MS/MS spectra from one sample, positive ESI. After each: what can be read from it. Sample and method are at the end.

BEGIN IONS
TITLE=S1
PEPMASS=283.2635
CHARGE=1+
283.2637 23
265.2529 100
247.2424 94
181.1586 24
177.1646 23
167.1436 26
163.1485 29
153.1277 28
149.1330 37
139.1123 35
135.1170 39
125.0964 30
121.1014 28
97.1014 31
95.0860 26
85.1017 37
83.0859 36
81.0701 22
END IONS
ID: The ion is C18H35O2+. (p = 1.00). Observed at 6.4 min.
Peak formulas, by exact mass: m/z 81.0701 C6H9+; m/z 83.0859 C6H11+; m/z 85.1017 C6H13+ (loss of C12H22O2); m/z 95.0860 C7H11+ (loss of C11H24O2); m/z 97.1014 C7H13+ (loss of C11H22O2); m/z 121.1014 C9H13+ (loss of C9H22O2); m/z 125.0964 C8H13O+ (loss of C10H22O); m/z 135.1170 C10H15+ (loss of C8H20O2); m/z 139.1123 C9H15O+ (loss of C9H20O); m/z 149.1330 C11H17+ (loss of C7H18O2); m/z 153.1277 C10H17O+ (loss of C8H18O); m/z 167.1436 C11H19O+ (loss of C7H16O); m/z 181.1586 C12H21O+ (loss of C6H14O); m/z 247.2424 C18H31+ (loss of 2 H2O); m/z 265.2529 C18H33O+ (loss of H2O); m/z 283.2637 precursor

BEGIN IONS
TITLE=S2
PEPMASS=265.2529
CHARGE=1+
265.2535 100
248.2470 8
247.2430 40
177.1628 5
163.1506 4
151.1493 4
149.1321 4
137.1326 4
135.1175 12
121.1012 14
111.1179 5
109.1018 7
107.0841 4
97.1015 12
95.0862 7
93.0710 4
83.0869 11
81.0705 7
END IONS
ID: The ion is C18H33O+. (p = 1.00). Observed at 6.4 min.
Peak formulas, by exact mass: m/z 81.0705 C6H9+ (loss of C12H24O); m/z 95.0862 C7H11+ (loss of C11H22O); m/z 97.1015 C7H13+ (loss of C11H20O); m/z 109.1018 C8H13+ (loss of C10H20O); m/z 121.1012 C9H13+ (loss of C9H20O); m/z 135.1175 C10H15+ (loss of C8H18O); m/z 137.1326 C10H17+ (loss of C8H16O); m/z 149.1321 C11H17+ (loss of C7H16O); m/z 177.1628 C13H21+ (loss of C5H12O); m/z 247.2430 C18H31+ (loss of H2O); m/z 265.2535 precursor

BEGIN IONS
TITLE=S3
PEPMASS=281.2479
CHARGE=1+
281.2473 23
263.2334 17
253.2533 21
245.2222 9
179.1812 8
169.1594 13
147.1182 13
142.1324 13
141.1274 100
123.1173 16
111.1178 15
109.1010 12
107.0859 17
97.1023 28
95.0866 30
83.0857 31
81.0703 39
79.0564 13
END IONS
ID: The ion is C18H33O2+. (p = 1.00). Observed at 6.6 min.
Peak formulas, by exact mass: m/z 81.0703 C6H9+; m/z 83.0857 C6H11+ (loss of C12H22O2); m/z 107.0859 C8H11+ (loss of C10H22O2); m/z 109.1010 C8H13+ (loss of C10H20O2); m/z 123.1173 C9H15+ (loss of C9H18O2); m/z 141.1274 C9H17O+ (loss of C9H16O); m/z 169.1594 C11H21O+ (loss of C7H12O); m/z 253.2533 C17H33O+ (loss of CO); m/z 281.2473 precursor

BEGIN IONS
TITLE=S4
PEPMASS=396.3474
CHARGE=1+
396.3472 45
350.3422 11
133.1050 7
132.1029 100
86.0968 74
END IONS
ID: Lipid FA 18:1 amide of leucine (C24H45NO3, [M+H]+), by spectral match. Observed at 7.6 min.
Peak formulas, by exact mass: m/z 86.0968 C5H12N+; m/z 350.3422 C23H44NO+ (loss of CH2O2); m/z 396.3472 precursor

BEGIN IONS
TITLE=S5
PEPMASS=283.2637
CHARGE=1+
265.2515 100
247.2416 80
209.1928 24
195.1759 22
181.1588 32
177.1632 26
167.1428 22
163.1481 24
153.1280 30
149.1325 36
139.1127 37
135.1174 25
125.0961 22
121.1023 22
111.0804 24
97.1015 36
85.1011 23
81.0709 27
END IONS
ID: The ion is C18H35O2+. (p = 1.00). Observed at 7.7 min.
Peak formulas, by exact mass: m/z 85.1011 C6H13+ (loss of C12H22O2); m/z 97.1015 C7H13+ (loss of C11H22O2); m/z 111.0804 C7H11O+ (loss of C11H24O); m/z 125.0961 C8H13O+ (loss of C10H22O); m/z 135.1174 C10H15+ (loss of C8H20O2); m/z 149.1325 C11H17+ (loss of C7H18O2); m/z 153.1280 C10H17O+ (loss of C8H18O); m/z 167.1428 C11H19O+ (loss of C7H16O); m/z 181.1588 C12H21O+ (loss of C6H14O); m/z 247.2416 C18H31+ (loss of 2 H2O); m/z 265.2515 C18H33O+ (loss of H2O)

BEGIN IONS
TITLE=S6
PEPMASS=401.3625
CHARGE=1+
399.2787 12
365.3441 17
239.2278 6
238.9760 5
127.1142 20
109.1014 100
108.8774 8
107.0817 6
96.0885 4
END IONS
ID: The ion is C24H49O4+. This ion alone may not settle the call. (p = 0.96). Observed at 7.8 min.
Peak formulas, by exact mass: m/z 109.1014 C8H13+

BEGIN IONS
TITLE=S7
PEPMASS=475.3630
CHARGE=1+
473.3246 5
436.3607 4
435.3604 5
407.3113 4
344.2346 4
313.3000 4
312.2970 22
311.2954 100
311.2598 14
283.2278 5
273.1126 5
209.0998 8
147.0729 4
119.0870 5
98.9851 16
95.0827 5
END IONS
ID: The ion is C26H51O7+. (p = 0.90). Observed at 8.0 min.
Peak formulas, by exact mass: m/z 283.2278 C17H31O3+ (loss of C9H20O4); m/z 311.2954 C20H39O2+ (loss of C6H12O5)
Ranked candidates for C26H50O7 [M+H]+: 2-[2-[2-(2-octadecanoyloxyethoxy)ethoxy]ethoxy]acetic acid, CCCCCCCCCCCCCCCCCC(=O)OCCOCCOCCOCC(=O)O 20%; CCCCCCCCCCCCCCCC(CC(=O)OCC)OC1OC(C)C(O)C(O)C1O 14%; bhos#36, CC1OC(OCCCCCCCCCCCCCCCCCC(O)CC(=O)O)C(O)CC1O 7%; bhas#36, CC(CCCCCCCCCCCCCCCC(O)CC(=O)O)OC1OC(C)C(O)CC1O 3%; none of these 56%

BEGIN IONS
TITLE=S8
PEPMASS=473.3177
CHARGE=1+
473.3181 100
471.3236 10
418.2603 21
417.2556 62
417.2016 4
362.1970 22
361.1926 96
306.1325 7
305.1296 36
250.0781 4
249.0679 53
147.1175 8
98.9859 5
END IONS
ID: Ion C29H46O3P+, likely [M+H]+ of C29H45O3P; structure open. (p = 0.92). Observed at 8.4 min.
Peak formulas, by exact mass: m/z 147.1175 C11H15+; m/z 305.1296 C17H22O3P+ (loss of C12H24); m/z 361.1926 C21H30O3P+ (loss of C8H16); m/z 417.2556 C25H38O3P+ (loss of C4H8); m/z 473.3181 precursor
Ranked candidates for C29H45O3P [M+H]+: CC(C)(C)c1ccc(OP(C)(=O)Oc2ccc(C(C)(C)C)cc2C(C)(C)C)c(C(C)(C)C)c1 25%; bis(2,4-ditert-butylphenyl) methyl phosphite, COP(Oc1ccc(C(C)(C)C)cc1C(C)(C)C)Oc1ccc(C(C)(C)C)cc1C(C)(C)C 14%; Cc1cc(C(C)(C)C)c(OP(O)Oc2ccc(C(C)(C)C)cc2C(C)(C)C)c(C(C)(C)C)c1 11%; none of these 50%

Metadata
Species: Homo sapiens
Mass spectrometer: maXis impact HD
Material: stool (fecal swab)
Extract: 90% ethanol-water
Method: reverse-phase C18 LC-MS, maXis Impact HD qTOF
Title: American Gut Phase 1 - Metabolomics
Tags: human, stool, fecal, metabolome
Accession: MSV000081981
